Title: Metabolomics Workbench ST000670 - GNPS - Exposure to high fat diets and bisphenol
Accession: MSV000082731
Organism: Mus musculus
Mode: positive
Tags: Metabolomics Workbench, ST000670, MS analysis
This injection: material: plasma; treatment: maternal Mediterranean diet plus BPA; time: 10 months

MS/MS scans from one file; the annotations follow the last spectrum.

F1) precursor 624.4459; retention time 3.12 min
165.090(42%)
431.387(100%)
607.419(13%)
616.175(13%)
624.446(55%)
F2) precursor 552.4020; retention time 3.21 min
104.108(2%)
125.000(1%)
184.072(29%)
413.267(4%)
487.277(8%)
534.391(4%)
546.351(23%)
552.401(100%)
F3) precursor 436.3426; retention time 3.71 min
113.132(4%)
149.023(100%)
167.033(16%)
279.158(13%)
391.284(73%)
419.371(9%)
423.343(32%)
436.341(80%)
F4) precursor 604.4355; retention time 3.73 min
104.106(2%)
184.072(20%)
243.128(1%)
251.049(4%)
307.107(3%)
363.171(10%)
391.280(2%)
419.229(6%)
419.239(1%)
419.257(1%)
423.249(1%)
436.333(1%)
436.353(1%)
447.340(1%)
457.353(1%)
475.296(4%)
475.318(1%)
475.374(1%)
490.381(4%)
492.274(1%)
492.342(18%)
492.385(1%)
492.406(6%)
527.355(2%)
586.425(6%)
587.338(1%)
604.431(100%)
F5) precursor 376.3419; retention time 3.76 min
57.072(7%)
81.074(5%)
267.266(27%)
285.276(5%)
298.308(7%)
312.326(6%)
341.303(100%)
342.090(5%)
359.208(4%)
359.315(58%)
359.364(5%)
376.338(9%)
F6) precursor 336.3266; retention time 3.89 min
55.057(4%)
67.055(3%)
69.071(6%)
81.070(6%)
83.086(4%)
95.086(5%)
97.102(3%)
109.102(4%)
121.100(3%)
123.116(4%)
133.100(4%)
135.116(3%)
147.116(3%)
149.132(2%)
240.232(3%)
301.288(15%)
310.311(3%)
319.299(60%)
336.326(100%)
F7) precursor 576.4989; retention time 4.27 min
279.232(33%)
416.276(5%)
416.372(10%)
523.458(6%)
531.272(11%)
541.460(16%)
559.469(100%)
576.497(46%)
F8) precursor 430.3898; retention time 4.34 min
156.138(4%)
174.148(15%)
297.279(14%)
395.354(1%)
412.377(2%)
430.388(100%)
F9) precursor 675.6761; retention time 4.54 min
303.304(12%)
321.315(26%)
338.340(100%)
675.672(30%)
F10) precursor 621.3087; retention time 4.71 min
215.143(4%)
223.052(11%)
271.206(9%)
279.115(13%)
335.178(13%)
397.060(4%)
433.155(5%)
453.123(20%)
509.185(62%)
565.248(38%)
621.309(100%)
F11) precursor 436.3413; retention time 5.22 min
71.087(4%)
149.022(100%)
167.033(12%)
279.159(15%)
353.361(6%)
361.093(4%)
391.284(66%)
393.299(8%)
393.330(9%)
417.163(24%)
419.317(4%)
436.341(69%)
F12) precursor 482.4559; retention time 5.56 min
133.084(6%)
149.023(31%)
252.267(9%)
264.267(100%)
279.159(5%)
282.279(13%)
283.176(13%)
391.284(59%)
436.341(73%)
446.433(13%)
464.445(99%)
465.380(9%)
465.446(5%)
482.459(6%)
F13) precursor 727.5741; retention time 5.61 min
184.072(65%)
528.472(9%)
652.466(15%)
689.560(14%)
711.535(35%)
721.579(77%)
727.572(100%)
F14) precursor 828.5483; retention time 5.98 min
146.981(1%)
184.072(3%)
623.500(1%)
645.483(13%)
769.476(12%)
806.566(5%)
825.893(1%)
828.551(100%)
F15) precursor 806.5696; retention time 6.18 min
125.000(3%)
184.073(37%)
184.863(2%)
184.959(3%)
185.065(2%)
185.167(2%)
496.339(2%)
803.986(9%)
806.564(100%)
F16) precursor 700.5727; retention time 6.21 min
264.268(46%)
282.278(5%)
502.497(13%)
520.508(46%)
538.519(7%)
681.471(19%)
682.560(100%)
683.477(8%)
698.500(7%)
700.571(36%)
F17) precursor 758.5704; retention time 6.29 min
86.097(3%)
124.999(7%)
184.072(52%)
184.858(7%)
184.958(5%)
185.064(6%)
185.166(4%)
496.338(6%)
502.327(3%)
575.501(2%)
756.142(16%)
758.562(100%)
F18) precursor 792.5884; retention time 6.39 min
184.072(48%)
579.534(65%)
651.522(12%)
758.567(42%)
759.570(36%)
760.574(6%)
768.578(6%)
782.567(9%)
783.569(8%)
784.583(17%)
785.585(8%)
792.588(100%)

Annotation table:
F1 (624.4459): C35H62NO8+; most likely C35H58O8 as [M+NH4]+. No structure assigned. Likely class: Prenol lipids.
Chance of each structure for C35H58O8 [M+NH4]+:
Cc1c(C)c2c(c(C)c1OC1OC(C(=O)O)C(O)C(O)C1O)CCC(C)(CCCC(C)CCCC(C)CCCC(C)C)O2 (in silico), p=23%
something else, p=77%
Peak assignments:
165.090 C10H13O2+
431.387 C29H51O2+
607.419 C35H59O8+
624.446 precursor
F2 (552.4020): lysophosphatidylcholine; LPC 20:0; C28H58NO7P; [M+H]+.
Peak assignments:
104.108 C5H14NO+
125.000 C2H6O4P+
184.072 C5H15NO4P+
413.267 C19H42O7P+
534.391 C28H57NO6P+
552.401 precursor
F3 (436.3426): C26H46NO4+; most likely C26H42O4 as [M+NH4]+. No structure assigned. Likely class: Benzene and substituted derivatives.
Peak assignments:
113.132 C8H17+
149.023 C8H5O3+
167.033 C8H7O4+
279.158 C16H23O4+
391.284 C24H39O4+
436.341 precursor
F4 (604.4355): Level 3: LPC 24:2 | C32H62NO7P | [M+H]+. Double-bond position and branching are not determined.
Peak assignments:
104.106 C5H14NO+
184.072 C5H15NO4P+
307.107 C16H20O4P+
419.257 C21H40O6P+
423.249 C20H40O7P+
436.353 C23H51NO4P+
475.318 C25H48O6P+
475.374 C30H51O4+
492.342 C25H51NO6P+
492.406 C30H54NO4+
586.425 C32H61NO6P+
604.431 precursor
F5 (376.3419): C21H46NO4+; most likely C21H42O4 as [M+NH4]+. No structure assigned. Estimated probability 0.98.
Peak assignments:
267.266 C18H35O+
285.276 C18H37O2+
298.308 C19H40NO+
312.326 C20H42NO+
341.303 C21H41O3+
359.315 C21H43O4+
376.338 precursor
F6 (336.3266): Ion formula probably C22H42NO+. Estimated probability 0.80.
Peak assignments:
67.055 C5H7+
69.071 C5H9+
81.070 C6H9+
83.086 C6H11+
95.086 C7H11+
97.102 C7H13+
109.102 C8H13+
121.100 C9H13+
123.116 C9H15+
133.100 C10H13+
135.116 C10H15+
147.116 C11H15+
149.132 C11H17+
240.232 C15H30NO+
301.288 C22H37+
310.311 C20H40NO+
319.299 C22H39O+
336.326 precursor
F7 (576.4989): C36H66NO4+; most likely C36H62O4 as [M+NH4]+. No structure assigned. Estimated probability 0.95.
Peak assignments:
279.232 C18H31O2+
416.372 C24H50NO4+
541.460 C36H61O3+
559.469 C36H63O4+
576.497 precursor
F8 (430.3898): C25H52NO4+; most likely C25H51NO4 as [M+H]+. No structure assigned. Likely class: Fatty Acyls.
Chance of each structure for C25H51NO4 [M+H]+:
CCCCCCCCCCCCCCCC(=O)OC(C)CN(CC(C)O)CC(C)O (in silico), p=17%
something else, p=83%
Peak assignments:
156.138 C9H18NO+
174.148 C9H20NO2+
297.279 C19H37O2+
395.354 C25H47O3+
412.377 C25H50NO3+
430.388 precursor
F9 (675.6761): Ion formula C44H87N2O2+; adduct and structure open. Likely class: Fatty Acyls.
Peak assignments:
303.304 C22H39+
321.315 C22H41O+
338.340 C22H44NO+
675.672 precursor
F10 (621.3087): C33H51O7P2+; most likely C33H50O7P2 as [M+H]+. No structure assigned. Likely class: Benzene and substituted derivatives. Estimated probability 0.95.
Chance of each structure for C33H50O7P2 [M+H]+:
CC(C)(C)c1ccc(OP2OCC3(CO2)COP(=O)(Oc2ccc(C(C)(C)C)cc2C(C)(C)C)OC3)c(C(C)(C)C)c1, p=30%
CC(C)(C)c1ccc(OP2(=O)OCC3(CO2)COP(=O)(c2ccc(C(C)(C)C)cc2C(C)(C)C)OC3)c(C(C)(C)C)c1 (in silico), p=4%
something else, p=66%
Peak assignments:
215.143 C15H19O+
271.206 C19H27O+
397.060 C17H19O7P2+
433.155 C19H31O7P2+
453.123 C21H27O7P2+
509.185 C25H35O7P2+
565.248 C29H43O7P2+
621.309 precursor
F11 (436.3413): C26H46NO4+; most likely C26H42O4 as [M+NH4]+. No structure assigned. Likely class: Benzene and substituted derivatives.
Peak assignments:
149.022 C8H5O3+
167.033 C8H7O4+
279.159 C16H23O4+
391.284 C24H39O4+
393.299 C24H41O4+
419.317 C26H43O4+
436.341 precursor
F12 (482.4559): Level 3: Cer 18:1;O2/12:0 | C30H59NO3 | [M+H]+.
Peak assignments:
252.267 C17H34N+
264.267 C18H34N+
282.279 C18H36NO+
446.433 C30H56NO+
464.445 C30H58NO2+
482.459 precursor
F13 (727.5741): Level 3: SM 36:3;O2 | C41H79N2O6P | [M+H]+.
Peak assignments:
184.072 C5H15NO4P+
689.560 C38H78N2O6P+
727.572 precursor
F14 (828.5483): C46H80NNaO8P+; most likely C46H80NO8P as [M+Na]+. No structure assigned. Likely class: Glycerophospholipids. Estimated probability 0.90.
Peak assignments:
146.981 C2H5NaO4P+
769.476 C43H71NaO8P+
828.551 precursor
F15 (806.5696): Lipid: PC 38:6 (C46H80NO8P, [M+H]+).
Peak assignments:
125.000 C2H6O4P+
184.073 C5H15NO4P+
806.564 precursor
F16 (700.5727): hexosylceramide; HexCer 18:1;O2/16:0; C40H77NO8; [M+H]+.
Peak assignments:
264.268 C18H34N+
282.278 C18H36NO+
502.497 C34H64NO+
520.508 C34H66NO2+
538.519 C34H68NO3+
682.560 C40H76NO7+
700.571 precursor
F17 (758.5704): Lipid: PC 34:2 (C42H80NO8P, [M+H]+).
Peak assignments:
86.097 C5H12N+
124.999 C2H6O4P+
184.072 C5H15NO4P+
496.338 C24H51NO7P+
502.327 C26H49NO6P+
575.501 C37H67O4+
758.562 precursor
F18 (792.5884): ether phosphatidylcholine; PC O-38:6; C46H82NO7P; [M+H]+.
Peak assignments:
184.072 C5H15NO4P+
579.534 C37H71O4+
792.588 precursor
